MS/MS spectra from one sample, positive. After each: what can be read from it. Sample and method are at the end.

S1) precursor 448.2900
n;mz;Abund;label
1;81.070;422;C6H9+
2;83.049;333;C5H7O+
3;93.070;410;C7H9+
4;97.101;345;C7H13+
5;99.044;294;C5H7O2+
6;107.086;434;C8H11+
7;109.065;284;C7H9O+
8;123.117;384;C9H15+
9;125.096;701;
10;133.101;368;
11;189.112;292;C9H17O4+
12;227.128;999;C12H19O4+
13;245.138;349;C12H21O5+
14;413.253;420;C22H37O7+ (loss of H2O + NH3)
Result: C22H42NO8+; most likely C22H38O8 as [M+NH4]+. No structure assigned. Retention 5.1 min.

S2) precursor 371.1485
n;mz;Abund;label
1;67.055;631;C5H7+
2;81.070;563;C6H9+
3;83.085;347;C6H11+
4;95.085;609;C7H11+
5;97.101;459;C7H13+
6;109.101;671;C8H13+
7;125.096;512;
8;157.065;482;C11H9O+
9;167.070;575;C9H11O3+
10;177.054;999;C10H9O3+
11;181.049;376;C9H9O4+
12;189.091;627;C12H13O2+
13;217.086;382;C13H13O3+
14;371.148;831;precursor
Result: Best ion formula, uncertain: C21H23O6+. Retention 5.0 min.

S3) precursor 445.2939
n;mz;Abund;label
1;67.054;349;C5H7+
2;81.070;378;C6H9+
3;93.070;393;C7H9+
4;95.086;515;C7H11+
5;97.101;635;C7H13+
6;99.044;440;C5H7O2+
7;107.085;693;C8H11+
8;109.101;554;C8H13+
9;119.085;383;C9H11+
10;125.096;999;
11;133.101;353;
12;135.080;367;
13;149.096;381;C10H13O+
14;189.112;411;C9H17O4+
Result: Ion formula C27H41O5+; adduct and structure open. Retention 5.0 min.

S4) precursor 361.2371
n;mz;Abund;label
1;81.070;340;C6H9+
2;93.070;303;C7H9+
3;95.085;459;C7H11+
4;99.044;354;C5H7O2+
5;105.070;351;C8H9+
6;107.085;505;C8H11+
7;109.101;348;C8H13+
8;119.085;311;C9H11+
9;125.096;327;
10;127.112;517;C8H15O+
11;149.096;370;C10H13O+
12;163.112;314;C11H15O+
13;343.226;310;C22H31O3+ (loss of H2O)
14;361.237;999;precursor
Result: Ion formula C22H33O4+; adduct and structure open. Retention 5.2 min.

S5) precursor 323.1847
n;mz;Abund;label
1;71.086;137;C5H11+
2;81.070;197;C6H9+
3;93.070;175;C7H9+
4;95.085;144;C7H11+
5;107.085;207;C8H11+
6;109.064;152;C7H9O+
7;111.081;136;C7H11O+
8;121.101;122;
9;123.080;134;
10;153.091;373;C9H13O2+
11;221.081;999;C12H13O4+
12;277.143;331;C16H21O4+ (loss of C2H6O)
13;287.164;125;C18H23O3+ (loss of 2 H2O)
14;323.184;231;precursor
Result: Best ion formula, uncertain: C18H27O5+. Another ion of the same compound would help confirm this. Retention 5.2 min.

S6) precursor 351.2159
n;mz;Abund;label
1;67.054;433;C5H7+
2;71.086;353;
3;81.070;597;C6H9+
4;93.070;523;C7H9+
5;95.085;519;C7H11+
6;99.080;448;
7;107.085;527;C8H11+
8;109.065;360;C7H9O+
9;109.101;401;C8H13+
10;121.101;406;
11;125.096;479;
12;149.096;406;C10H13O+
13;163.112;387;C11H15O+
14;351.215;999;precursor
Result: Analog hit: FA 18:3;O2 | [M+H-H2O]+ | delta +58.0055 | +C2H2O2. That gives C20H31O5+. The link is tentative. Retention 5.1 min.

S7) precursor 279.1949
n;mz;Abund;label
1;67.055;468;C5H7+
2;71.086;298;C5H11+
3;81.070;780;C6H9+
4;93.070;355;C7H9+
5;95.049;422;C6H7O+
6;95.085;704;C7H11+
7;107.085;307;C8H11+
8;109.065;424;C7H9O+
9;109.101;345;C8H13+
10;121.101;359;
11;151.112;496;C10H15O+
12;163.112;417;C11H15O+
13;261.185;335;C17H25O2+ (loss of H2O)
14;279.195;999;precursor
Result: Ion formula C17H27O3+; adduct and structure open. Retention 5.1 min.

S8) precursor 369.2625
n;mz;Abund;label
1;67.054;542;C5H7+
2;69.070;480;C5H9+
3;79.054;396;C6H7+
4;81.070;592;C6H9+
5;83.086;533;C6H11+
6;93.070;430;C7H9+
7;95.085;673;C7H11+
8;97.101;857;C7H13+
9;107.085;633;C8H11+
10;109.101;568;C8H13+
11;111.080;394;C7H11O+
12;125.096;999;
13;189.112;707;C9H17O4+
14;277.216;360;C18H29O2+ (loss of C3H8O3)
Result: Ion formula C21H37O5+; adduct and structure open. Retention 5.2 min.

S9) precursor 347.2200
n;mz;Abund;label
1;81.070;423;C6H9+
2;93.070;431;C7H9+
3;95.085;609;C7H11+
4;105.070;423;C8H9+
5;107.085;458;C8H11+
6;109.065;462;C7H9O+
7;123.080;393;
8;127.112;403;C8H15O+
9;133.101;472;
10;135.081;395;
11;149.096;480;C10H13O+
12;159.117;393;C12H15+
13;329.211;504;C21H29O3+ (loss of H2O)
14;347.221;999;precursor
Result: Best ion formula, uncertain: C21H31O4+. Another ion of the same compound would help confirm this. Retention 5.1 min.

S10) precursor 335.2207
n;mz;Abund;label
1;81.070;192;C6H9+
2;85.065;150;C5H9O+
3;93.070;167;C7H9+
4;95.085;177;C7H11+
5;107.086;175;C8H11+
6;109.065;161;C7H9O+
7;111.081;173;C7H11O+
8;119.085;152;C9H11+
9;123.080;211;
10;125.096;311;
11;149.096;135;C10H13O+
12;163.112;150;C11H15O+
13;317.211;257;C20H29O3+ (loss of H2O)
14;335.220;999;precursor
Result: Ion formula C20H31O4+; adduct and structure open. Retention 5.2 min.

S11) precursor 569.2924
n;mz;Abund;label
1;55.055;301;C4H7+
2;79.054;285;C6H7+
3;81.070;659;C6H9+
4;83.086;652;C6H11+
5;95.085;614;C7H11+
6;97.101;679;C7H13+
7;123.080;999;
8;125.096;817;
9;139.075;392;C8H11O2+
10;141.091;278;C8H13O2+
11;153.091;415;C9H13O2+
12;175.096;337;C8H15O4+
13;189.112;538;C9H17O4+
14;227.127;339;C12H19O4+
Result: Ion formula C29H45O11+; adduct and structure open. Retention 5.3 min.

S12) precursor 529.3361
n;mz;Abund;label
1;55.055;288;C4H7+
2;67.055;147;C5H7+
3;69.070;117;C5H9+
4;79.054;184;C6H7+
5;81.070;126;C6H9+
6;83.086;256;C6H11+
7;97.101;782;C7H13+
8;107.085;282;C8H11+
9;125.096;999;
10;143.107;180;C8H15O2+
11;153.091;163;C9H13O2+
12;171.101;119;C9H15O3+
13;189.112;577;C9H17O4+
14;227.127;97;C12H19O4+
Result: Best ion formula, uncertain: C28H49O9+. Another ion of the same compound would help confirm this. Retention 5.4 min.

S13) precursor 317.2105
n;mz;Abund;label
1;81.070;306;C6H9+
2;93.070;314;C7H9+
3;95.085;397;C7H11+
4;105.070;371;C8H9+
5;107.085;365;C8H11+
6;109.064;367;C7H9O+
7;119.085;382;C9H11+
8;123.080;372;
9;133.101;281;
10;145.101;346;C11H13+
11;161.096;279;C11H13O+
12;189.127;415;C13H17O+
13;299.200;370;C20H27O2+ (loss of H2O)
14;317.211;999;precursor
Result: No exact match. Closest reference: FA 18:4;O ([M+H-H2O]+ 275.2006), shifted by +42.0106 (+C2H2O). Ion formula C20H29O3+. Treat the relationship as a lead only. Retention 5.1 min.

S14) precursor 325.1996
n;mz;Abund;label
1;67.055;405;C5H7+
2;71.086;435;
3;81.070;999;C6H9+
4;93.070;519;C7H9+
5;95.049;368;C6H7O+
6;95.085;904;C7H11+
7;99.080;366;
8;107.086;704;C8H11+
9;109.101;602;C8H13+
10;121.101;343;
11;123.080;497;
12;137.096;421;C9H13O+
13;222.084;364;
14;325.201;571;precursor
Result: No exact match. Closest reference: FA 18:3;O2 ([M+H-H2O]+ 293.2111), shifted by +31.9898 (+O2). That gives C18H29O5+. The link is tentative. Retention 5.2 min.

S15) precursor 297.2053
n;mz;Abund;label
1;67.055;275;C5H7+
2;69.070;261;C5H9+
3;71.086;291;C5H11+
4;81.070;636;C6H9+
5;93.070;290;C7H9+
6;95.085;759;C7H11+
7;99.080;460;C6H11O+
8;107.085;372;C8H11+
9;109.065;419;C7H9O+
10;109.101;413;C8H13+
11;111.080;999;C7H11O+
12;153.091;297;C9H13O2+
13;237.090;335;
14;261.185;262;C17H25O2+ (loss of 2 H2O)
Result: Ion formula C17H29O4+; adduct and structure open. Retention 5.2 min.

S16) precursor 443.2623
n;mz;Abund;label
1;69.070;425;C5H9+
2;81.070;458;C6H9+
3;83.086;403;C6H11+
4;93.070;424;C7H9+
5;95.085;474;C7H11+
6;97.101;826;C7H13+
7;107.085;744;C8H11+
8;109.101;421;C8H13+
9;121.101;388;
10;125.096;999;
11;135.117;798;C10H15+
12;153.127;433;
13;189.112;409;C9H17O4+
14;443.265;413;precursor
Result: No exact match. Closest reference: Sterebin A, CC(=O)C=CC1C(C)(O)C(O)C(O)C2C(C)(C)CCCC21C ([M+H]+ 311.2217), shifted by +132.0423 (+C5H8O4). That gives C23H38O8 ([M+H]+). Treat the relationship as a lead only. Retention 5.2 min.

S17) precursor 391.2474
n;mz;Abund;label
1;71.049;473;C4H7O+
2;81.070;480;C6H9+
3;93.070;479;C7H9+
4;99.044;844;C5H7O2+
5;107.085;478;C8H11+
6;109.065;530;C7H9O+
7;121.101;398;
8;123.080;512;
9;125.096;639;
10;127.111;437;C8H15O+
11;135.080;398;
12;163.111;497;C11H15O+
13;205.122;999;C13H17O2+
14;223.132;639;C13H19O3+
Result: Ion formula C23H35O5+; adduct and structure open. Retention 5.3 min.

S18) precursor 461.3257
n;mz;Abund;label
1;71.049;506;C4H7O+
2;93.070;473;C7H9+
3;95.085;623;C7H11+
4;99.044;713;C5H7O2+
5;107.085;739;C8H11+
6;109.065;490;C7H9O+
7;109.101;430;C8H13+
8;125.096;999;
9;127.111;486;C8H15O+
10;135.080;413;
11;149.096;436;C10H13O+
12;155.107;410;C9H15O2+
13;163.111;451;C11H15O+
14;167.107;422;C10H15O2+
Result: Ion formula C28H45O5+; adduct and structure open. Retention 5.0 min.

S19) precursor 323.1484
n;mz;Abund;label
1;71.086;90;C5H11+
2;81.070;142;C6H9+
3;93.070;98;C7H9+
4;95.086;125;C7H11+
5;105.070;82;C8H9+
6;107.086;87;C8H11+
7;109.064;111;C7H9O+
8;123.080;79;
9;153.091;192;C9H13O2+
10;161.060;94;C10H9O2+
11;221.081;999;C12H13O4+
12;235.132;74;C14H19O3+ (loss of C3H4O3)
13;277.143;380;C16H21O4+ (loss of CH2O2)
14;323.149;209;precursor
Result: C17H23O6+; most likely C17H22O6 as [M+H]+. No structure assigned. Retention 5.2 min.

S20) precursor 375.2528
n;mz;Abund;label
1;71.049;703;C4H7O+
2;93.070;554;C7H9+
3;95.086;616;C7H11+
4;99.044;605;C5H7O2+
5;107.085;861;C8H11+
6;109.065;659;C7H9O+
7;121.101;617;
8;123.081;583;
9;125.096;939;
10;127.112;999;C8H15O+
11;149.096;616;C10H13O+
12;163.111;607;C11H15O+
13;209.117;547;C12H17O3+
14;359.222;593;C22H31O4+ (loss of CH4)
Result: Best ion formula, uncertain: C23H35O4+. Retention 5.0 min.

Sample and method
Sample origin: Homo sapiens
Mass spectrometer: Q Exactive
This injection: time: visit 2; treatment: sleep restriction/sleep loss; extract: ethanol-water (9:1); method: C18 reverse phase, positive mode, Q Exactive; material: stool
Project: ONR Primary - Stool
